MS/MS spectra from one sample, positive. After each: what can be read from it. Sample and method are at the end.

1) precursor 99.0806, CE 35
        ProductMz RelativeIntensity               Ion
           50.043                58
           52.960                65
           53.039               106           C4H5+
           55.054               141           C4H7+
           57.034                78          C3H5O+
           79.055               445
           81.070               999           C6H9+
           99.081               252 C6H11O+ precursor
Call: Ion C6H11O+, likely [M+H]+ of C6H10O; structure open. Eluted at 1.4 min.
Candidates for C6H10O [M+H]+, with the chance of each: Cyclohexanone, O=C1CCCCC1 0.21; 3-methylcyclopentanone, CC1CCC(=O)C1 0.08; 4-hexen-3-one, CC=CC(=O)CC 0.07; something else 0.64

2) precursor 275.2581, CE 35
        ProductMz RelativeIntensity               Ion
           57.034                25
           57.070               499           C4H9+
           59.050               999          C3H7O+
           69.070                19
           71.086               445          C5H11+
           80.000                11
           83.086                23
           85.102               362          C6H13+
          117.091                49        C6H13O2+
          135.102                18
          138.149                11
          151.040                13
          177.820                13
Call: Ion C16H35O3+, likely [M+H]+ of C16H34O3; structure open. Eluted at 1.4 min.
Candidates for C16H34O3 [M+H]+, with the chance of each: 1-(1-decoxypropan-2-yloxy)propan-2-ol, CCCCCCCCCCOCC(C)OCC(C)O 0.11; CC(C)CCCC(C)CCOCC(C)OCC(C)O (in silico) 0.08; something else 0.81

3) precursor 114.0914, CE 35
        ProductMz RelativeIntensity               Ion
           55.018                25          C3H3O+
           55.055                37           C4H7+
           67.054                41           C5H7+
           69.070               101           C5H9+
           71.032                30
           72.081                27         C4H10N+
           79.055               163           C6H7+
           96.027                17
           96.081                74         C6H10N+
           97.012                36
           97.065                26          C6H9O+
          114.092               999 C6H12NO+ precursor
Call: Ion formula C6H12NO+; adduct and structure open. Eluted at 1.3 min.

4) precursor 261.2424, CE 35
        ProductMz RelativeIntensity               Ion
           57.070               370           C4H9+
           59.050               999          C3H7O+
           71.086               275          C5H11+
           72.888                24
           85.102               174          C6H13+
          103.076               354        C5H11O2+
          121.086                33
          124.040                26
          163.125                26
          195.079                29
Call: Ion C15H33O3+, likely [M+H]+ of C15H32O3; structure open. Eluted at 1.4 min.
Candidates for C15H32O3 [M+H]+, with the chance of each: 1-[2-(2-methoxyethoxy)ethoxy]decane, CCCCCCCCCCOCCOCCOC 0.45; something else 0.55

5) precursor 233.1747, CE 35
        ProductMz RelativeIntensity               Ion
           57.034               999          C3H5O+
           59.049               381          C3H7O+
           73.913                52
           81.070                99           C6H9+
          140.073                69
          142.187                54
Call: Ion formula C12H25O4+; adduct and structure open. Eluted at 1.4 min.
Candidates, with the chance of each: C=CCOCC(C)OCC(C)OCC(C)O as [M+H]+ 0.05; Tetrapropylene glycol, CC(O)COC(C)COC(C)COC(C)CO as [M+H-H2O]+ 0.05; something else 0.90

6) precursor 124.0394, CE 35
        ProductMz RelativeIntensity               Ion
           53.039                 8           C4H5+
           68.050                30          C4H6N+
           70.960                 7
           78.034                11          C5H4N+
           80.050               356          C5H6N+
           96.045               301         C5H6NO+
          124.040               999 C6H6NO2+ precursor
Call: Putatively nicotinic acid (C6H5NO2, [M+H]+): O=C(O)c1cccnc1. Belongs to Organoheterocyclic compounds / Pyridines and derivatives. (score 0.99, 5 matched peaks). Eluted at 1.5 min.

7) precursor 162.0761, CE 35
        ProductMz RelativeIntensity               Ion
           70.065               113          C4H8N+
           72.045                28
           73.029               999         C3H5O2+
           83.986                24
           84.960                71
           84.972                20
           85.117                18
           86.914                16
           87.045                24
           88.117                22
          116.071               311       C5H10NO2+
          162.077                27 C6H12NO4+ precursor
Call: Ion formula C6H12NO4+; adduct and structure open. Eluted at 1.3 min.

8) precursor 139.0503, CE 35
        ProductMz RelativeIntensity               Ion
           55.055               116           C4H7+
           56.965                76
           66.034                69          C4H4N+
           69.034               999          C4H5O+
           69.070               129
           78.997                63
           79.054               105
           81.070               138
           82.074               162
           83.050               136          C5H7O+
           84.960               457
           93.045               250         C5H5N2+
           93.070               110
           95.061                89         C5H7N2+
           95.086                89
           97.008                87
           97.065               134
          102.971                72
          111.024               143
          121.040               258        C6H5N2O+
          121.101                74
          139.051               246 C6H7N2O2+ precursor
Call: Ion C6H7N2O2+, likely [M+H]+ of C6H6N2O2; structure open. Eluted at 1.4 min.
Candidates for C6H6N2O2 [M+H]+, with the chance of each: Urocanic acid, O=C(O)C=Cc1cnc[nH]1 0.44; 2-(1H-pyrimidin-6-ylidene)acetic acid, O=C(O)C=C1C=CN=CN1 0.10; 2-cyanoethyl-isoxazolin-5-one, N#CCCC1=NOC(=O)C1 0.03; 1H-1,4-diazepine-7-carboxylic acid, O=C(O)C1=CC=NC=CN1 0.03; 3-imino-4H-pyridine-2-carboxylic acid, N=C1CC=CN=C1C(=O)O 0.03; something else 0.37

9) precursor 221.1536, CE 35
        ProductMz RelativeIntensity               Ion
           55.055               401           C4H7+
           57.070               999           C4H9+
           67.055               339           C5H7+
           69.070               363           C5H9+
           79.055               265           C6H7+
           81.070               420           C6H9+
           83.086               461          C6H11+
           91.055               290           C7H7+
          107.086               424          C8H11+
          109.065               269          C7H9O+
          109.102               814          C8H13+
          111.081               907         C7H11O+
          119.086               395          C9H11+
          121.065               476          C8H9O+
          133.102               346         C10H13+
          135.081               237         C9H11O+
          137.097               647         C9H13O+
          153.091               423        C9H13O2+
          165.092               463       C10H13O2+
          175.149               504         C13H19+
          193.159               869        C13H21O+
          221.154               363 C14H21O2+ precursor
Call: Ion formula C14H21O2+; adduct and structure open. Eluted at 1.3 min.

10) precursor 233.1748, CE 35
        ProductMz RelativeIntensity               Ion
           57.034               999          C3H5O+
           59.050               360          C3H7O+
           64.013                63
           81.070               117           C6H9+
          124.118                58
          206.056                70
          215.238                60
Call: Ion formula C12H25O4+; adduct and structure open. Eluted at 1.4 min.
Candidates, with the chance of each: C=CCOCC(C)OCC(C)OCC(C)O as [M+H]+ 0.05; Tetrapropylene glycol, CC(O)COC(C)COC(C)COC(C)CO as [M+H-H2O]+ 0.05; something else 0.90

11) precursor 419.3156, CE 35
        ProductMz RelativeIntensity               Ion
           57.070               310           C4H9+
           71.086               504          C5H11+
           85.102               258          C6H13+
          149.024               999         C8H5O3+
          167.034                52         C8H7O4+
          209.218                42
          269.265                51
          364.134                43
Call: Level 4: C26H42O4 | [M+H]+. Eluted at 1.4 min.

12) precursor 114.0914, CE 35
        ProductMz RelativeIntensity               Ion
           50.899                18
           51.937                16
           55.018                18          C3H3O+
           55.055                88           C4H7+
           67.054                25           C5H7+
           69.070               123           C5H9+
           79.055               141           C6H7+
           96.081                71         C6H10N+
           97.065                35          C6H9O+
          114.092               999 C6H12NO+ precursor
Call: Ion formula C6H12NO+; adduct and structure open. Eluted at 1.4 min.

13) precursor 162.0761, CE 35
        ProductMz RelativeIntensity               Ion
           53.939                22
           56.992                19
           70.066               106          C4H8N+
           72.045                30
           73.029               999         C3H5O2+
           84.960                53
           93.126                17
          116.071               276       C5H10NO2+
          116.972                38
          144.065                25
          162.076                33 C6H12NO4+ precursor
Call: Ion formula C6H12NO4+; adduct and structure open. Eluted at 1.4 min.

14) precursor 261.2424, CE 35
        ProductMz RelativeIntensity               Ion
           57.070               318           C4H9+
           59.050               999          C3H7O+
           64.089                24
           70.943                25
           71.086               240          C5H11+
           72.949                23
           85.102               174          C6H13+
           94.124                25
           98.985                24
          103.076               303        C5H11O2+
          121.086                23
          143.993                25
          160.894                25
          255.997                29
Call: Ion C15H33O3+, likely [M+H]+ of C15H32O3; structure open. Eluted at 1.3 min.
Candidates for C15H32O3 [M+H]+, with the chance of each: 1-[2-(2-methoxyethoxy)ethoxy]decane, CCCCCCCCCCOCCOCCOC 0.45; something else 0.55

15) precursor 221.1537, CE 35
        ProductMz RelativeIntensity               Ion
           55.055               330           C4H7+
           57.070               990           C4H9+
           67.055               476           C5H7+
           69.070               348           C5H9+
           79.055               286           C6H7+
           81.070               533           C6H9+
           83.086               450          C6H11+
           91.055               364           C7H7+
           93.070               282           C7H9+
          105.070               296           C8H9+
          107.086               448          C8H11+
          109.102               870          C8H13+
          111.081               879         C7H11O+
          119.086               359          C9H11+
          121.065               555          C8H9O+
          133.102               383         C10H13+
          137.097               819         C9H13O+
          153.092               424        C9H13O2+
          165.092               496       C10H13O2+
          175.149               440         C13H19+
          193.159               999        C13H21O+
          221.154               343 C14H21O2+ precursor
Call: Ion formula C14H21O2+; adduct and structure open. Eluted at 1.5 min.

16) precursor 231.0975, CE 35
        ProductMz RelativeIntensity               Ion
           57.034               255          C3H5O+
           72.911               235
           74.060               697         C3H8NO+
           84.045               999         C4H6NO+
          120.066               794       C4H10NO3+
Call: Ion formula C9H15N2O5+; adduct and structure open. Likely class: Carboxylic acids and derivatives. Eluted at 1.4 min.

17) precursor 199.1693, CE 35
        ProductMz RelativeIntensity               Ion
           55.055               172           C4H7+
           57.070                52           C4H9+
           69.070               999           C5H9+
           71.049                27
           74.097                73
           83.086                85          C6H11+
          111.117               294          C8H15+
          168.975                28
          174.985                45
Call: Ion formula C12H23O2+; adduct and structure open. Eluted at 1.3 min.

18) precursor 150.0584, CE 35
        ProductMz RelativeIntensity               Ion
           56.050               848          C3H6N+
           61.011               999          C2H5S+
           74.024                90        C2H4NO2+
           74.061                67         C3H8NO+
           75.027                10
           77.006                10
           84.045                30         C4H6NO+
           85.029                21         C4H5O2+
           87.027               109          C4H7S+
          102.055               149        C4H8NO2+
          104.053               528        C4H10NS+
          105.037                12         C4H9OS+
          133.032               370        C5H9O2S+
          150.059                59 C5H12NO2S+ precursor
Call: C5H11NO2S, seen as [M+H]+. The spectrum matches Methionine, CSCCC(N)C(=O)O (MSI level 2). (Organic acids and derivatives / Carboxylic acids and derivatives). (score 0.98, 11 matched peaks). Eluted at 1.4 min.

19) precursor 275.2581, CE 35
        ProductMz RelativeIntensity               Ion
           55.054                16
           57.034                15
           57.070               465           C4H9+
           59.050               999          C3H7O+
           69.070                40           C5H9+
           69.959                13
           71.086               506          C5H11+
           83.086                26
           85.102               313          C6H13+
          114.986                11
          117.091                40        C6H13O2+
          135.102                17
          270.299                11
          270.865                12
Call: Ion C16H35O3+, likely [M+H]+ of C16H34O3; structure open. Eluted at 1.3 min.
Candidates for C16H34O3 [M+H]+, with the chance of each: 1-(1-decoxypropan-2-yloxy)propan-2-ol, CCCCCCCCCCOCC(C)OCC(C)O 0.11; CC(C)CCCC(C)CCOCC(C)OCC(C)O (in silico) 0.08; something else 0.81

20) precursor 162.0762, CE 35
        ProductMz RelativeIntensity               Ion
           64.890                18
           70.066               119          C4H8N+
           72.045                19
           73.029               999         C3H5O2+
           84.960                28
          116.071               242       C5H10NO2+
          149.936                15
          162.077                21 C6H12NO4+ precursor
Call: Ion formula C6H12NO4+; adduct and structure open. Eluted at 1.5 min.

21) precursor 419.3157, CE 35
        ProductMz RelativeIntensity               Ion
           57.070               256           C4H9+
           71.086               547          C5H11+
           85.102               236          C6H13+
          147.115                53
          149.024               999         C8H5O3+
          150.025                51
          212.101                46
          246.823                45
Call: Level 4: C26H42O4 | [M+H]+. Eluted at 1.3 min.

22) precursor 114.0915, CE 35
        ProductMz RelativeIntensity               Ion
           55.018                30          C3H3O+
           55.054                77           C4H7+
           59.927                17
           69.070               139           C5H9+
           71.086                18          C5H11+
           79.055               159           C6H7+
           86.097                18         C5H12N+
           90.875                16
           96.081                93         C6H10N+
           97.065                34          C6H9O+
          114.092               999 C6H12NO+ precursor
Call: Ion formula C6H12NO+; adduct and structure open. Eluted at 1.4 min.

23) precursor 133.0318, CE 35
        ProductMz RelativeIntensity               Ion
           58.995                37
           61.011               209          C2H5S+
           63.026                39
           67.055                89           C5H7+
           73.065               999          C4H9O+
           75.055                45
           87.027               159          C4H7S+
           91.055                66
          105.070                92
          133.032                79 C5H9O2S+ precursor
Call: Ion formula C5H9O2S+; adduct and structure open. Eluted at 1.4 min.

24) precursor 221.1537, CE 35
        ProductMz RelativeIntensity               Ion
           55.055               343           C4H7+
           57.070               999           C4H9+
           67.055               516           C5H7+
           69.070               459           C5H9+
           79.055               277           C6H7+
           81.070               544           C6H9+
           83.086               488          C6H11+
           91.055               364           C7H7+
           93.070               273           C7H9+
          105.070               304           C8H9+
          107.086               429          C8H11+
          109.102               994          C8H13+
          111.081               870         C7H11O+
          119.086               417          C9H11+
          121.065               558          C8H9O+
          133.102               365         C10H13+
          137.097               843         C9H13O+
          153.092               446        C9H13O2+
          165.092               484       C10H13O2+
          175.149               495         C13H19+
          193.159               831        C13H21O+
          221.154               365 C14H21O2+ precursor
Call: Ion formula C14H21O2+; adduct and structure open. Eluted at 1.3 min.

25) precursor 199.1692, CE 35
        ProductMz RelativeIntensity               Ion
           52.018                24
           55.055               166           C4H7+
           57.070                40           C4H9+
           57.968                24
           67.055                34
           69.070               999           C5H9+
           71.050                31
           71.086                43          C5H11+
           73.080                23
           74.097                51
           79.055                33
           83.086                51          C6H11+
           93.070                23
           95.086                26
          100.076                20
          107.086                37
          111.117               317          C8H15+
          177.200                22
          184.970                48
Call: Ion formula C12H23O2+; adduct and structure open. Eluted at 1.4 min.

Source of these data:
Sample origin: Vibrio cholerae
Mass spectrometer: Thermo Fusion Orbitrap
Study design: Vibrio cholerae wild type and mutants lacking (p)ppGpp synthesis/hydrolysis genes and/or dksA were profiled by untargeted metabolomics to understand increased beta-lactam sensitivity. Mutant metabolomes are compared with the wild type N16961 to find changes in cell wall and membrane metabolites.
Material: bacterial cells
Method: rp pos
Strain: N16961 background
Sample: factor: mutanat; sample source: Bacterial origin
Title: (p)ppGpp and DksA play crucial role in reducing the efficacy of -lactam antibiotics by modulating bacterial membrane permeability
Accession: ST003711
